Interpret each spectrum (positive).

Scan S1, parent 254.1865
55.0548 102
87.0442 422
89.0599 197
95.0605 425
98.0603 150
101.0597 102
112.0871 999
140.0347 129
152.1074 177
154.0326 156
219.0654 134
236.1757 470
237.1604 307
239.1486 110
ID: C13H24N3O2+; most likely C13H23N3O2 as [M+H]+. No structure assigned. RT 106 s.
Peak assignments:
- 55.0548 C4H7+
- 87.0442 C4H7O2+
- 95.0605 C5H7N2+
- 98.0603 C5H8NO+
- 101.0597 C5H9O2+
- 112.0871 C5H10N3+
- 152.1074 C9H14NO+
- 236.1757 C13H22N3O+
- 237.1604 C13H21N2O2+
Possible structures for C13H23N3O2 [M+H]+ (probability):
- CCCCCC(O)CC(=O)NCCc1cnc[nH]1 (in silico) 0.08
- CCCCC(O)CCC(=O)NCCc1cnc[nH]1 (in silico) 0.04
- CCCC(O)CCCC(=O)NCCc1cnc[nH]1 (in silico) 0.03
- none of these 0.85

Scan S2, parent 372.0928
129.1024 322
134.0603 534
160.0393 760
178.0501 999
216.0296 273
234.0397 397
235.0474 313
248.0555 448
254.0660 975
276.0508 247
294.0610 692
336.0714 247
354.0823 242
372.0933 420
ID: Best ion formula, uncertain: C15H18NO10+. RT 107 s.
Peak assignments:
- 134.0603 C8H8NO+
- 160.0393 C9H6NO2+
- 178.0501 C9H8NO3+
- 234.0397 C11H8NO5+
- 235.0474 C11H9NO5+•
- 248.0555 C12H10NO5+
- 254.0660 C11H12NO6+
- 276.0508 C13H10NO6+
- 294.0610 C13H12NO7+
- 336.0714 C15H14NO8+
- 354.0823 C15H16NO9+
- 372.0933 C15H18NO10+ (precursor)

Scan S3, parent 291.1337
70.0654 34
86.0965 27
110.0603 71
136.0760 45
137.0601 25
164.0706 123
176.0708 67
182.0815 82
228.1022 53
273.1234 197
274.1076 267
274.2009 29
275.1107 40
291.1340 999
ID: Composition C15H19N2O4+; not identified further. RT 108 s.
Peak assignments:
- 70.0654 C4H8N+
- 86.0965 C5H12N+
- 110.0603 C6H8NO+
- 136.0760 C8H10NO+
- 137.0601 C8H9O2+
- 164.0706 C9H10NO2+
- 176.0708 C10H10NO2+
- 182.0815 C9H12NO3+
- 228.1022 C14H14NO2+
- 273.1234 C15H17N2O3+
- 274.1076 C15H16NO4+
- 291.1340 C15H19N2O4+ (precursor)

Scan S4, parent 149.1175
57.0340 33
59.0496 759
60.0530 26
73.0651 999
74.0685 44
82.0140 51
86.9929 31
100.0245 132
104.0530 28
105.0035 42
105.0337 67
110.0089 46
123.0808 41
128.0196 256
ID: C7H17O3+; most likely C7H16O3 as [M+H]+. No structure assigned. Class: Organooxygen compounds. RT 110 s.
Peak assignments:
- 59.0496 C3H7O+
- 73.0651 C4H9O+

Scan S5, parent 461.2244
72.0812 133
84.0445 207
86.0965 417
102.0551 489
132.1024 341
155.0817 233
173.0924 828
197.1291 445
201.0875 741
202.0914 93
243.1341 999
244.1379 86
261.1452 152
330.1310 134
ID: C19H33N4O9+; most likely C19H32N4O9 as [M+H]+. No structure assigned. Class: Polypeptides. RT 111 s.
Peak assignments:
- 72.0812 C4H10N+
- 84.0445 C4H6NO+
- 86.0965 C5H12N+
- 102.0551 C4H8NO2+
- 132.1024 C6H14NO2+
- 155.0817 C7H11N2O2+
- 173.0924 C7H13N2O3+
- 197.1291 C10H17N2O2+
- 201.0875 C8H13N2O4+
- 243.1341 C11H19N2O4+
- 261.1452 C11H21N2O5+
- 330.1310 C13H20N3O7+

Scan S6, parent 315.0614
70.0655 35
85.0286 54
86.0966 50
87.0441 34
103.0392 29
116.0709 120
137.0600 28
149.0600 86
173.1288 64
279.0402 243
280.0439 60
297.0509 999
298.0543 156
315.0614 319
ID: C15H11N2O6+; most likely C15H10N2O6 as [M+H]+. No structure assigned. RT 111 s.
Peak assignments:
- 85.0286 C4H5O2+
- 297.0509 C15H9N2O5+
- 315.0614 C15H11N2O6+ (precursor)

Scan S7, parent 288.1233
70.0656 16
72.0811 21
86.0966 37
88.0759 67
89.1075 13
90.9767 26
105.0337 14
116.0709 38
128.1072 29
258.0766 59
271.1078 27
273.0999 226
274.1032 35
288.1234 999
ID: C16H18NO4+; most likely C16H17NO4 as [M+H]+. No structure assigned. RT 112 s.
Peak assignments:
- 70.0656 C4H8N+
- 72.0811 C4H10N+
- 86.0966 C5H12N+
- 88.0759 C4H10NO+
- 105.0337 C7H5O+
- 116.0709 C5H10NO2+
- 258.0766 C14H12NO4+
- 273.0999 C15H15NO4+•
- 288.1234 C16H18NO4+ (precursor)
Possible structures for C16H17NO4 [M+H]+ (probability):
- 7,8-dimethoxy-2,2-dimethyl-6H-pyrano[3,2-c]quinolin-5-one, COc1ccc2c3c(c(=O)[nH]c2c1OC)C=CC(C)(C)O3 0.16
- COc1c(O)ccc2c3c(c(=O)n(C)c12)C=CC(C)(C)O3 0.03
- none of these 0.81

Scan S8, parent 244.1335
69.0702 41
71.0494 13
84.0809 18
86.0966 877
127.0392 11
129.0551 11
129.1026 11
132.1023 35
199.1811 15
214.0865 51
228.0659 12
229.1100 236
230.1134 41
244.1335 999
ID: C15H18NO2+; most likely C15H17NO2 as [M+H]+. No structure assigned. RT 114 s.
Peak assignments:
- 69.0702 C5H9+
- 86.0966 C5H12N+
- 214.0865 C13H12NO2+
- 229.1100 C14H15NO2+•
- 244.1335 C15H18NO2+ (precursor)
Possible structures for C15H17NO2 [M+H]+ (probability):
- 4-methoxy-N-(4-methoxyphenyl)-N-methylaniline, COc1ccc(N(C)c2ccc(OC)cc2)cc1 0.11
- 5,8-dimethoxy-1,2,3,4-tetrahydroacridine, COc1ccc(OC)c2nc3c(cc12)CCCC3 0.08
- none of these 0.81

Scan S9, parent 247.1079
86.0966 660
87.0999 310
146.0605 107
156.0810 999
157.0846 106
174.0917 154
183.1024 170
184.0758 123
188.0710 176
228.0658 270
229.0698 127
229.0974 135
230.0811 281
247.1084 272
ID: C13H15N2O3+; most likely C13H14N2O3 as [M+H]+. No structure assigned. RT 115 s.
Peak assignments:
- 146.0605 C9H8NO+
- 156.0810 C11H10N+
- 174.0917 C11H12NO+
- 184.0758 C12H10NO+
- 188.0710 C11H10NO2+
- 229.0974 C13H13N2O2+
- 230.0811 C13H12NO3+
- 247.1084 C13H15N2O3+ (precursor)
Possible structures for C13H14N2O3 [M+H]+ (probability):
- O=C(O)C1Cc2c([nH]c3ccccc23)C(CO)N1 0.20
- none of these 0.80

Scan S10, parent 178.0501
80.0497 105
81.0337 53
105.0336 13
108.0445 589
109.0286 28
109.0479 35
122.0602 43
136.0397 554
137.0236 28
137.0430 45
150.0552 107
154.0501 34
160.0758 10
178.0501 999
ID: Composition C9H8NO3+; not identified further. Class: Benzene and substituted derivatives. May be an in-source fragment. RT 117 s.
Peak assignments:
- 80.0497 C5H6N+
- 81.0337 C5H5O+
- 108.0445 C6H6NO+
- 109.0286 C6H5O2+
- 122.0602 C7H8NO+
- 136.0397 C7H6NO2+
- 137.0236 C7H5O3+
- 150.0552 C8H8NO2+
- 178.0501 C9H8NO3+ (precursor)

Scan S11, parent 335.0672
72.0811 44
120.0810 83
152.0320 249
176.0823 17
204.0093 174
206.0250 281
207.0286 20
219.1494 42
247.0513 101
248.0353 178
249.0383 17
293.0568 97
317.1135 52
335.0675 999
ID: C13H16N2NaO5S+; most likely C13H16N2O5S as [M+Na]+. No structure assigned. Class: Carboxylic acids and derivatives. RT 117 s.
Peak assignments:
- 72.0811 C4H10N+
- 120.0810 C8H10N+
- 152.0320 C5H7NNaO3+
- 204.0093 C8H7NNaO2S+
- 206.0250 C8H9NNaO2S+
- 247.0513 C10H12N2NaO2S+
- 248.0353 C10H11NNaO3S+
- 293.0568 C11H14N2NaO4S+
- 335.0675 C13H16N2NaO5S+ (precursor)
Possible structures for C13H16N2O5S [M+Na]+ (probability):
- Acetaminophen mercapturate, CC(=O)Nc1ccc(O)c(SCC(NC(C)=O)C(=O)O)c1 0.48
- none of these 0.52

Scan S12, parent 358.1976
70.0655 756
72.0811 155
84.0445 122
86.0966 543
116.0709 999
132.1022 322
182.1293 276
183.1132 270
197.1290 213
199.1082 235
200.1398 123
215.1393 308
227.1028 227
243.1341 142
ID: C16H28N3O6+; most likely C16H27N3O6 as [M+H]+. No structure assigned. Class: Carboxylic acids and derivatives. RT 119 s.
Peak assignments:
- 70.0655 C4H8N+
- 72.0811 C4H10N+
- 84.0445 C4H6NO+
- 86.0966 C5H12N+
- 116.0709 C5H10NO2+
- 132.1022 C6H14NO2+
- 182.1293 C9H16N3O+
- 183.1132 C9H15N2O2+
- 197.1290 C10H17N2O2+
- 199.1082 C9H15N2O3+
- 200.1398 C9H18N3O2+
- 215.1393 C10H19N2O3+
- 227.1028 C10H15N2O4+
- 243.1341 C11H19N2O4+
Possible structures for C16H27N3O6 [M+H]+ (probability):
- Glu-Ile-Pro, CCC(C)C(NC(=O)C(N)CCC(=O)O)C(=O)N1CCCC1C(=O)O 0.23
- Glu-Leu-Pro, CC(C)CC(NC(=O)C(N)CCC(=O)O)C(=O)N1CCCC1C(=O)O 0.11
- none of these 0.66

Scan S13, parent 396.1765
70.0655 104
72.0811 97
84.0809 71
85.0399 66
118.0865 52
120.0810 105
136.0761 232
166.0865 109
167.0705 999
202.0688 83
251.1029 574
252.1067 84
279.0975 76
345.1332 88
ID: C18H26N3O7+; most likely C18H25N3O7 as [M+H]+. No structure assigned. RT 119 s.
Peak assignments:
- 70.0655 C4H8N+
- 72.0811 C4H10N+
- 84.0809 C5H10N+
- 85.0399 C3H5N2O+
- 118.0865 C5H12NO2+
- 120.0810 C8H10N+
- 136.0761 C8H10NO+
- 166.0865 C9H12NO2+
- 167.0705 C9H11O3+
- 251.1029 C12H15N2O4+
- 279.0975 C13H15N2O5+
Possible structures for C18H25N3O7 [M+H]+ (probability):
- Asp-Tyr-Val, CC(C)C(NC(=O)C(Cc1ccc(O)cc1)NC(=O)C(N)CC(=O)O)C(=O)O 0.49
- none of these 0.51

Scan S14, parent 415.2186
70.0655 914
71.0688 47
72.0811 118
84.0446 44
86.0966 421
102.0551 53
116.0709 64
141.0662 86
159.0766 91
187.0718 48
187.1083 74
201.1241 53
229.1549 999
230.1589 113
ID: C18H31N4O7+; most likely C18H30N4O7 as [M+H]+. No structure assigned. RT 119 s.
Peak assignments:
- 70.0655 C4H8N+
- 72.0811 C4H10N+
- 84.0446 C4H6NO+
- 86.0966 C5H12N+
- 102.0551 C4H8NO2+
- 116.0709 C5H10NO2+
- 141.0662 C6H9N2O2+
- 159.0766 C6H11N2O3+
- 187.0718 C7H11N2O4+
- 187.1083 C8H15N2O3+
- 201.1241 C9H17N2O3+
- 229.1549 C11H21N2O3+

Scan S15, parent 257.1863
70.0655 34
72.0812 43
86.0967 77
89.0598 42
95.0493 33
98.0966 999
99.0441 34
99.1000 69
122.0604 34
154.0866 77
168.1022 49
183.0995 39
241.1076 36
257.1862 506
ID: C13H25N2O3+; most likely C13H24N2O3 as [M+H]+. No structure assigned. Class: Carboxylic acids and derivatives. RT 123 s.
Peak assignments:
- 72.0812 C4H10N+
- 86.0967 C5H12N+
- 98.0966 C6H12N+
- 154.0866 C8H12NO2+
- 168.1022 C9H14NO2+
- 257.1862 C13H25N2O3+ (precursor)

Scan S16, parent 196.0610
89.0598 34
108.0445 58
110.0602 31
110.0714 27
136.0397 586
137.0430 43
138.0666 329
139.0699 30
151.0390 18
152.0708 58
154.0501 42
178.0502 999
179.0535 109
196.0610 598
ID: C9H10NO4+; most likely C9H9NO4 as [M+H]+. No structure assigned. RT 128 s.
Peak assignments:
- 108.0445 C6H6NO+
- 136.0397 C7H6NO2+
- 152.0708 C8H10NO2+
- 154.0501 C7H8NO3+
- 178.0502 C9H8NO3+
- 196.0610 C9H10NO4+ (precursor)

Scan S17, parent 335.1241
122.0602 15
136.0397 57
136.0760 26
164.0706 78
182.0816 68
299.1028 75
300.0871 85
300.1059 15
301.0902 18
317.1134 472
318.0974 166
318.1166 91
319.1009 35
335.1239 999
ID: Composition C16H19N2O6+; not identified further. RT 129 s.
Peak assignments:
- 136.0397 C7H6NO2+
- 136.0760 C8H10NO+
- 164.0706 C9H10NO2+
- 182.0816 C9H12NO3+
- 299.1028 C16H15N2O4+
- 300.0871 C16H14NO5+
- 317.1134 C16H17N2O5+
- 318.0974 C16H16NO6+
- 335.1239 C16H19N2O6+ (precursor)

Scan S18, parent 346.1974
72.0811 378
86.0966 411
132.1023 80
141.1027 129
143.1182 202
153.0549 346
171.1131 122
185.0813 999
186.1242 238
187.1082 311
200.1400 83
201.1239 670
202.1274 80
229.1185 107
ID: C15H28N3O6+; most likely C15H27N3O6 as [M+H]+. No structure assigned. RT 130 s.
Peak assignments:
- 72.0811 C4H10N+
- 86.0966 C5H12N+
- 132.1023 C6H14NO2+
- 141.1027 C7H13N2O+
- 143.1182 C7H15N2O+
- 153.0549 C8H9O3+
- 171.1131 C8H15N2O2+
- 185.0813 C9H13O4+
- 186.1242 C8H16N3O2+
- 187.1082 C8H15N2O3+
- 200.1400 C9H18N3O2+
- 201.1239 C9H17N2O3+
- 229.1185 C10H17N2O4+

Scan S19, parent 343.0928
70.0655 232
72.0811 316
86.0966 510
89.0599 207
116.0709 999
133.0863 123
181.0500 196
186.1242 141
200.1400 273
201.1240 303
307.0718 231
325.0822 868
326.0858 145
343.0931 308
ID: Ion C17H15N2O6+; neutral C17H14N2O6, RDBE 12; structure open. RT 132 s.
Peak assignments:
- 70.0655 C4H8N+
- 181.0500 C9H9O4+
- 307.0718 C17H11N2O4+
- 325.0822 C17H13N2O5+
- 343.0931 C17H15N2O6+ (precursor)

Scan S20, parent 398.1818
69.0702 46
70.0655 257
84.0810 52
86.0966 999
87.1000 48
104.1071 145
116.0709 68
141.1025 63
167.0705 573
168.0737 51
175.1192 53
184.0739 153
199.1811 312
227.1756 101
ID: Composition C19H28NO8+; not identified further. RT 134 s.
Peak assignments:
- 69.0702 C5H9+
- 167.0705 C9H11O3+
- 184.0739 C9H12O4+•

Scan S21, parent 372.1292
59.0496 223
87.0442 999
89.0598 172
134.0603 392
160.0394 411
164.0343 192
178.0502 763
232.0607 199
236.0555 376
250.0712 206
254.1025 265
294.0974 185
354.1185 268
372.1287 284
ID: Composition C16H22NO9+; not identified further. RT 134 s.
Peak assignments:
- 59.0496 C3H7O+
- 87.0442 C4H7O2+
- 89.0598 C4H9O2+
- 134.0603 C8H8NO+
- 160.0394 C9H6NO2+
- 164.0343 C8H6NO3+
- 178.0502 C9H8NO3+
- 236.0555 C11H10NO5+
- 250.0712 C12H12NO5+
- 254.1025 C12H16NO5+
- 294.0974 C14H16NO6+
- 354.1185 C16H20NO8+
- 372.1287 C16H22NO9+ (precursor)

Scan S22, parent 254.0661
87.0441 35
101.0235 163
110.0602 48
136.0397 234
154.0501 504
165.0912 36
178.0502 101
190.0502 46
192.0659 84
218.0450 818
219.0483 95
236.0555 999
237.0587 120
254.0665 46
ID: C11H12NO6+; most likely C11H11NO6 as [M+H]+. No structure assigned. Class: Benzene and substituted derivatives. RT 135 s.
Peak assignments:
- 101.0235 C4H5O3+
- 110.0602 C6H8NO+
- 136.0397 C7H6NO2+
- 154.0501 C7H8NO3+
- 178.0502 C9H8NO3+
- 190.0502 C10H8NO3+
- 192.0659 C10H10NO3+
- 218.0450 C11H8NO4+
- 236.0555 C11H10NO5+
- 254.0665 C11H12NO6+ (precursor)
Possible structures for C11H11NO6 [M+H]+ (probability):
- 5-(3-carboxypropanoylamino)-2-hydroxybenzoic acid, O=C(O)CCC(=O)Nc1ccc(O)c(C(=O)O)c1 0.49
- 4-(3-carboxypropanoylamino)-2-hydroxybenzoic acid, O=C(O)CCC(=O)Nc1ccc(C(=O)O)c(O)c1 0.12
- none of these 0.39

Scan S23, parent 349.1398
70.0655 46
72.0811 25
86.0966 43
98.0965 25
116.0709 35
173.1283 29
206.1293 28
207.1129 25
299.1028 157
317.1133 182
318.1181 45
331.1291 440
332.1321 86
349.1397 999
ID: C17H21N2O6+; most likely C17H20N2O6 as [M+H]+. No structure assigned. RT 135 s.
Peak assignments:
- 70.0655 C4H8N+
- 72.0811 C4H10N+
- 86.0966 C5H12N+
- 98.0965 C6H12N+
- 116.0709 C5H10NO2+
- 207.1129 C11H15N2O2+
- 299.1028 C16H15N2O4+
- 317.1133 C16H17N2O5+
- 331.1291 C17H19N2O5+
- 349.1397 C17H21N2O6+ (precursor)

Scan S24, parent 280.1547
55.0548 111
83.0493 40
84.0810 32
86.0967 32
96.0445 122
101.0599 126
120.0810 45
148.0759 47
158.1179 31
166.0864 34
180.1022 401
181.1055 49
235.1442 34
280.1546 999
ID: Best ion formula, uncertain: C15H22NO4+. RT 138 s.
Peak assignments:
- 55.0548 C4H7+
- 83.0493 C5H7O+
- 84.0810 C5H10N+
- 86.0967 C5H12N+
- 96.0445 C5H6NO+
- 101.0599 C5H9O2+
- 120.0810 C8H10N+
- 148.0759 C9H10NO+
- 158.1179 C8H16NO2+
- 166.0864 C9H12NO2+
- 180.1022 C10H14NO2+
- 280.1546 C15H22NO4+ (precursor)

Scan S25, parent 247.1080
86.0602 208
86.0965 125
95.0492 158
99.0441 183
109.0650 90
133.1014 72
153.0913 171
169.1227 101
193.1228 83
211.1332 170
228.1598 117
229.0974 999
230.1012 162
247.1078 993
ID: C13H15N2O3+; most likely C13H14N2O3 as [M+H]+. No structure assigned. RT 140 s.
Peak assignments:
- 86.0602 C4H8NO+
- 95.0492 C6H7O+
- 99.0441 C5H7O2+
- 109.0650 C7H9O+
- 133.1014 C10H13+
- 153.0913 C9H13O2+
- 229.0974 C13H13N2O2+
- 247.1078 C13H15N2O3+ (precursor)

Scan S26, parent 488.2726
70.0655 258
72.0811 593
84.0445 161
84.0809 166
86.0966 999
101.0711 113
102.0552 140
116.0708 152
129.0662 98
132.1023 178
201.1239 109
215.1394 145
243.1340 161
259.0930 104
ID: C21H38N5O8+; most likely C21H37N5O8 as [M+H]+. No structure assigned. RT 142 s.
Peak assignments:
- 70.0655 C4H8N+
- 72.0811 C4H10N+
- 84.0445 C4H6NO+
- 84.0809 C5H10N+
- 86.0966 C5H12N+
- 101.0711 C4H9N2O+
- 102.0552 C4H8NO2+
- 116.0708 C5H10NO2+
- 129.0662 C5H9N2O2+
- 132.1023 C6H14NO2+
- 201.1239 C9H17N2O3+
- 215.1394 C10H19N2O3+
- 243.1340 C11H19N2O4+
- 259.0930 C10H15N2O6+

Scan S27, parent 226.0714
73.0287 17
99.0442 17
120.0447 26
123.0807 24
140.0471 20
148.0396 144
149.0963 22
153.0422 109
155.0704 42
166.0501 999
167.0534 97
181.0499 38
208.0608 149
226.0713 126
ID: C10H12NO5+; most likely C10H11NO5 as [M+H]+. No structure assigned. Class: Carboxylic acids and derivatives. RT 145 s.
Peak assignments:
- 148.0396 C8H6NO2+
- 153.0422 C7H7NO3+•
- 155.0704 C8H11O3+
- 166.0501 C8H8NO3+
- 208.0608 C10H10NO4+
- 226.0713 C10H12NO5+ (precursor)
Possible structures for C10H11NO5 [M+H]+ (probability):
- O=C(O)CCNc1cc(C(=O)O)ccc1O (in silico) 0.20
- none of these 0.80

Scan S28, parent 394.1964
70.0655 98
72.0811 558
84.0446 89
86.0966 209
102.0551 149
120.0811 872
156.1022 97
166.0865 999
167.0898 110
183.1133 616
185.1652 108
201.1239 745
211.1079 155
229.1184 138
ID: Level 2: Glu-Val-Phe | C19H27N3O6 | [M+H]+ | CC(C)C(NC(=O)C(N)CCC(=O)O)C(=O)NC(Cc1ccccc1)C(=O)O. Class: Organic Polymers > Polypeptides. RT 146 s.
Peak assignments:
- 70.0655 C4H8N+
- 72.0811 C4H10N+ valine immonium
- 84.0446 C4H6NO+
- 86.0966 C5H12N+
- 102.0551 C4H8NO2+ (*C(N)CCC(=O)O)
- 120.0811 C8H10N+ phenylalanine immonium
- 156.1022 C8H14NO2+
- 166.0865 C9H12NO2+ (*NC(Cc1ccccc1)C(=O)O)
- 183.1133 C9H15N2O2+
- 185.1652 C10H21N2O+
- 201.1239 C9H17N2O3+ (*C(NC(=O)C(N)CCC(=O)O)C(C)C)
- 211.1079 C10H15N2O3+
- 229.1184 C10H17N2O4+ (*C(=O)C(NC(=O)C(N)CCC(=O)O)C(C)C)

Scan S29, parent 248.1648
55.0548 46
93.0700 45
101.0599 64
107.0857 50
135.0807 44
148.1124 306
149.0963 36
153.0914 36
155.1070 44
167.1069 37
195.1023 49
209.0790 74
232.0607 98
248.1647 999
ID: Composition C15H22NO2+; not identified further. RT 147 s.
Peak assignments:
- 55.0548 C4H7+
- 93.0700 C7H9+
- 101.0599 C5H9O2+
- 107.0857 C8H11+
- 135.0807 C9H11O+
- 148.1124 C10H14N+
- 149.0963 C10H13O+
- 153.0914 C9H13O2+
- 155.1070 C9H15O2+
- 167.1069 C10H15O2+
- 248.1647 C15H22NO2+ (precursor)

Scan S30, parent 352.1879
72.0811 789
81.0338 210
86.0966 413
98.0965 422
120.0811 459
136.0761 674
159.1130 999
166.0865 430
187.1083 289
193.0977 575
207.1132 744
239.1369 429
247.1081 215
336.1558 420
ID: C17H26N3O5+; most likely C17H25N3O5 as [M+H]+. No structure assigned. RT 147 s.
Peak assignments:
- 72.0811 C4H10N+
- 81.0338 C5H5O+
- 86.0966 C5H12N+
- 98.0965 C6H12N+
- 120.0811 C8H10N+
- 136.0761 C8H10NO+
- 159.1130 C7H15N2O2+
- 166.0865 C9H12NO2+
- 187.1083 C8H15N2O3+
- 193.0977 C10H13N2O2+
- 207.1132 C11H15N2O2+
- 247.1081 C13H15N2O3+
- 336.1558 C16H22N3O5+

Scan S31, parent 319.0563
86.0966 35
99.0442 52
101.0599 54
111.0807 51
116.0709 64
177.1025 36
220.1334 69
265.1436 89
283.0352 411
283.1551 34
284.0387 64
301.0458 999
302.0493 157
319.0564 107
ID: C14H11N2O7+; most likely C14H10N2O7 as [M+H]+. No structure assigned. RT 149 s.
Peak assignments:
- 301.0458 C14H9N2O6+
- 319.0564 C14H11N2O7+ (precursor)
Possible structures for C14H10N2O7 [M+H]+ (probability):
- O=C(O)c1cc(N=Nc2cc(C(=O)O)c(O)cc2O)ccc1O (in silico) 0.06
- O=C(O)c1cc(N=Nc2ccc(O)c(C(=O)O)c2O)ccc1O (in silico) 0.03
- Nc1c(O)cc(N=C2C(=O)C=CC=C2C(=O)O)c(O)c1C(=O)O 0.03
- none of these 0.88

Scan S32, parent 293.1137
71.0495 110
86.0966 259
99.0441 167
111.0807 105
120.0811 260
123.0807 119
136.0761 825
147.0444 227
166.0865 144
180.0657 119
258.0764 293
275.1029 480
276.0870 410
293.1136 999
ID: C14H17N2O5+; most likely C14H16N2O5 as [M+H]+. No structure assigned. RT 150 s.
Peak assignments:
- 71.0495 C4H7O+
- 86.0966 C5H12N+
- 99.0441 C5H7O2+
- 111.0807 C7H11O+
- 120.0811 C8H10N+
- 123.0807 C8H11O+
- 136.0761 C8H10NO+
- 147.0444 C9H7O2+
- 166.0865 C9H12NO2+
- 180.0657 C9H10NO3+
- 258.0764 C14H12NO4+
- 275.1029 C14H15N2O4+
- 276.0870 C14H14NO5+
- 293.1136 C14H17N2O5+ (precursor)

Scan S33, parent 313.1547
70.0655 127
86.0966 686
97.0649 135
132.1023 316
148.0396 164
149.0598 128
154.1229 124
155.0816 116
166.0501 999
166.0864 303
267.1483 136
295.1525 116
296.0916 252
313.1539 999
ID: C18H21N2O3+; most likely C18H20N2O3 as [M+H]+. No structure assigned. RT 152 s.
Peak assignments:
- 70.0655 C4H8N+
- 86.0966 C5H12N+
- 97.0649 C6H9O+
- 132.1023 C6H14NO2+
- 148.0396 C8H6NO2+
- 149.0598 C9H9O2+
- 154.1229 C9H16NO+
- 155.0816 C7H11N2O2+
- 166.0501 C8H8NO3+
- 166.0864 C9H12NO2+
- 313.1539 C18H21N2O3+ (precursor)

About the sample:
Organism: Homo sapiens
Mass spectrometer: Q Exactive
Study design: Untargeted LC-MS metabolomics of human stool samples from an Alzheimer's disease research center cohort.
Material: stool
Dataset: U19 Stanford ADRC Samples
Keywords: metabolomics, stool samples
